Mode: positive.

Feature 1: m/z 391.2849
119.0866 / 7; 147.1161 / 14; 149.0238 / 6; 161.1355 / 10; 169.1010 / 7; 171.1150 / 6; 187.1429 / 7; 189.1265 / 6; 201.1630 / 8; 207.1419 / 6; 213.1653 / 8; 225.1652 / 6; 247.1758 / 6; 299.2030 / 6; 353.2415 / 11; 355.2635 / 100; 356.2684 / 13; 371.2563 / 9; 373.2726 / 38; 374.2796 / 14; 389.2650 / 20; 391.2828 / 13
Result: The ion is C24H39O4+. Estimated probability 1.00. It comes off at 336 s.
Assigned peaks: 119.0866 = C9H11+; 147.1161 = C11H15+; 149.0238 = C8H5O3+; 169.1010 = C13H13+; 171.1150 = C13H15+; 189.1265 = C13H17O+; 201.1630 = C15H21+ (loss of C9H18O4); 213.1653 = C16H21+ (loss of C8H18O4); 355.2635 = C24H35O2+ (loss of 2 H2O); 373.2726 = C24H37O3+ (loss of H2O); 391.2828 = C24H39O4+ (precursor)

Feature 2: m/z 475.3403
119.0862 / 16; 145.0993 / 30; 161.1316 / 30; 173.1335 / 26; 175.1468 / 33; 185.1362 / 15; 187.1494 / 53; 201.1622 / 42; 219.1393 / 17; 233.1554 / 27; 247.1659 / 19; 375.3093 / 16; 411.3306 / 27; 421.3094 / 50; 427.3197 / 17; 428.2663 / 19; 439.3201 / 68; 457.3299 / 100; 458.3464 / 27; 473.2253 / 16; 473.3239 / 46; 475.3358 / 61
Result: Ion C29H47O5+, likely [M+H]+ of C29H46O5; structure open. Estimated probability 0.91. It comes off at 336 s.
Assigned peaks: 119.0862 = C9H11+; 161.1316 = C12H17+; 173.1335 = C13H17+; 175.1468 = C13H19+; 187.1494 = C14H19+; 201.1622 = C15H21+; 219.1393 = C14H19O2+; 233.1554 = C15H21O2+; 375.3093 = C21H43O5+ (loss of C8H4); 421.3094 = C29H41O2+ (loss of 3 H2O); 427.3197 = C28H43O3+ (loss of CH4O2); 439.3201 = C29H43O3+ (loss of 2 H2O); 457.3299 = C29H45O4+ (loss of H2O); 475.3358 = C29H47O5+ (precursor)

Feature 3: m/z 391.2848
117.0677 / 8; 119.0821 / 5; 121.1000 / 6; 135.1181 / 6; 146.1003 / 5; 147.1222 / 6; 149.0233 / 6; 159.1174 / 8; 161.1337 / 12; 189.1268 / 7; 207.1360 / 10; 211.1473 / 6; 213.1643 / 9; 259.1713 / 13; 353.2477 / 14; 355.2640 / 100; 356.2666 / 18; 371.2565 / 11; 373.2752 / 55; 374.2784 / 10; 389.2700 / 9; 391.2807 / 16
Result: The ion is C24H39O4+. Estimated probability 1.00. It comes off at 337 s.
Assigned peaks: 121.1000 = C9H13+; 135.1181 = C10H15+; 149.0233 = C8H5O3+; 159.1174 = C12H15+; 161.1337 = C12H17+; 189.1268 = C13H17O+; 207.1360 = C13H19O2+ (loss of C11H20O2); 211.1473 = C16H19+ (loss of C8H20O4); 213.1643 = C16H21+ (loss of C8H18O4); 259.1713 = C17H23O2+ (loss of C7H16O2); 355.2640 = C24H35O2+ (loss of 2 H2O); 373.2752 = C24H37O3+ (loss of H2O); 391.2807 = C24H39O4+ (precursor)

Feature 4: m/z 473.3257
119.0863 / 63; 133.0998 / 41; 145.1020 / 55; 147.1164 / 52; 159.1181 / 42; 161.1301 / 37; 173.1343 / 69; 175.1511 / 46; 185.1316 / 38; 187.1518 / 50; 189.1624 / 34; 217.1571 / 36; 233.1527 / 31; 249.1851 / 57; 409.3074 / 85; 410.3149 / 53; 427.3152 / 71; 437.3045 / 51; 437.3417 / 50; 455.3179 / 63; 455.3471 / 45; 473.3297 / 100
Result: The ion is C29H45O5+. Estimated probability 0.96. It comes off at 342 s.
Assigned peaks: 119.0863 = C9H11+; 133.0998 = C10H13+; 145.1020 = C11H13+; 147.1164 = C11H15+; 159.1181 = C12H15+; 185.1316 = C14H17+; 189.1624 = C14H21+; 217.1571 = C15H21O+; 233.1527 = C15H21O2+; 249.1851 = C16H25O2+; 409.3074 = C28H41O2+ (loss of CH2O2 + H2O); 437.3045 = C29H41O3+ (loss of 2 H2O); 455.3179 = C29H43O4+ (loss of H2O); 473.3297 = C29H45O5+ (precursor)

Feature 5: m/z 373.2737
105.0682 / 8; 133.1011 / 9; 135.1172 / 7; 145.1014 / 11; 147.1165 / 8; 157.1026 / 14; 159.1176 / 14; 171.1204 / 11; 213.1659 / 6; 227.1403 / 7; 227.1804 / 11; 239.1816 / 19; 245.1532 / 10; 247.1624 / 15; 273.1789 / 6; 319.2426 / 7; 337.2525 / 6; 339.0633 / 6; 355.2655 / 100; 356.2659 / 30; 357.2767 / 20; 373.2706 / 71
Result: [M+H-2H2O]+ of C24H40O5: cholic acid, CC(CCC(=O)O)C1CCC2C3C(O)CC4CC(O)CCC4(C)C3CC(O)C12C, or an isomer much like it. Class: Steroids and steroid derivatives. Estimated probability 0.93. It comes off at 342 s.
Ranked candidates for C24H40O5 [M+H-2H2O]+: cholic acid, CC(CCC(=O)O)C1CCC2C3C(O)CC4CC(O)CCC4(C)C3CC(O)C12C, p=0.44; 3alpha,12alpha,15alpha-Trihydroxy-5beta-cholan-24-oic Acid, CC(CCC(=O)O)C1CC(O)C2C3CCC4CC(O)CCC4(C)C3CC(O)C12C, p=0.03; CC(CCC(=O)O)C1CC2C3C(O)CC4CC(O)CCC4(C)C3CC(O)C2(C)C1, p=0.03; 1,3,12-Trihydroxycholan-24-oic acid, CC(CCC(=O)O)C1CCC2C3CCC4CC(O)CC(O)C4(C)C3CC(O)C12C, p=0.03; CC(CCC(=O)O)C1CCC2C3CCC4(O)CC(O)CCC4(C)C3CC(O)C12C, p=0.03; not listed, p=0.44
Assigned peaks: 105.0682 = C8H9+; 133.1011 = C10H13+; 135.1172 = C10H15+; 145.1014 = C11H13+; 147.1165 = C11H15+; 157.1026 = C12H13+; 159.1176 = C12H15+; 227.1804 = C17H23+ (loss of C7H14O3); 239.1816 = C18H23+ (loss of C6H14O3); 245.1532 = C16H21O2+ (loss of C8H16O); 319.2426 = C24H31+ (loss of 3 H2O); 337.2525 = C24H33O+ (loss of 2 H2O); 355.2655 = C24H35O2+ (loss of H2O)

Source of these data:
Organism or sample type: Mus musculus
Instrument: maXis
Study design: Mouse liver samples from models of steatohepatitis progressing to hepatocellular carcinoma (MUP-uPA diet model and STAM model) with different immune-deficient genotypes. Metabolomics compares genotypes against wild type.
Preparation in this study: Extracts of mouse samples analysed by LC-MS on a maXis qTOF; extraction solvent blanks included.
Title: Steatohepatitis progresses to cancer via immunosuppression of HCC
